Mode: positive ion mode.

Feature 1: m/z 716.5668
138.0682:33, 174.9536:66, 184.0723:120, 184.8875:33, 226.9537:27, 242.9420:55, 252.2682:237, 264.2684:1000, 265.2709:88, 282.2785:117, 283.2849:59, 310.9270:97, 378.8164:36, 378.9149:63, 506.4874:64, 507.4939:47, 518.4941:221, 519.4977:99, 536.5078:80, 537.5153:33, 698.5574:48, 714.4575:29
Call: C40H77NO9, [M+H]+: HexCer 34:1;O3 or an isomer (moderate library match). Class: hexosylceramide. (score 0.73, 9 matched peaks). Observed at 7.0 min.

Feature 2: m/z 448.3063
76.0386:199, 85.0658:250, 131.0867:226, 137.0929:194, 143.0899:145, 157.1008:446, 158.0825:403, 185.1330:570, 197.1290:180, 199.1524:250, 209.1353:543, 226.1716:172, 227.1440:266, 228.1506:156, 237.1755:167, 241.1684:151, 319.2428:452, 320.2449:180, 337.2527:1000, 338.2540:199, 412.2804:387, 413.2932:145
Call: Ion formula C26H42NO5+; adduct and structure open. Likely class: Steroids and steroid derivatives. Observed at 4.2 min.

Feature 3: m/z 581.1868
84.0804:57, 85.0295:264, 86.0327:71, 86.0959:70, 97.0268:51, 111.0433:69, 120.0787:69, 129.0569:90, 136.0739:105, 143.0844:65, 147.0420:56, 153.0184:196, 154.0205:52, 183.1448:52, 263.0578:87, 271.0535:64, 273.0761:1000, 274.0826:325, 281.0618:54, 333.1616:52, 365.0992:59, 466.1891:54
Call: Ion formula C27H33O14+; adduct and structure open. Likely class: Flavonoids. Observed at 2.8 min.

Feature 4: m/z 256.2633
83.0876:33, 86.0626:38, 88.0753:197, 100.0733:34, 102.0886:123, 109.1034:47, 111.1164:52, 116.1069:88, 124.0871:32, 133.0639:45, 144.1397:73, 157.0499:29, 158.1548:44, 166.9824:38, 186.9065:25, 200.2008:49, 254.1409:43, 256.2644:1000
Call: Ion C16H34NO+, likely [M+H]+ of C16H33NO; structure open. Observed at 6.9 min.

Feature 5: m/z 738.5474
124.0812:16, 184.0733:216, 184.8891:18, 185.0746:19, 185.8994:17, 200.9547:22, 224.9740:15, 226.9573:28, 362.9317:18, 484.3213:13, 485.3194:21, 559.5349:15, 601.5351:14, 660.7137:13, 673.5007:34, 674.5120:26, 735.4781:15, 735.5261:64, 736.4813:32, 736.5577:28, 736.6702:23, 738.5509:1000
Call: [M+H]+ of PC O-34:5, C42H76NO7P (rule-based lipid annotation). Observed at 7.0 min.

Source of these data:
Source given for the study: multiple bacteria species
Instrument: maXis
This injection: material: bacterial culture; medium: fecal culture medium with bile salts; time: 72 h anaerobic incubation; strain: Propionibacterium sp. 5_U_42FAA; extract: methanol; method: polar C18 reverse phase, positive ESI, maXis Q-ToF
Project: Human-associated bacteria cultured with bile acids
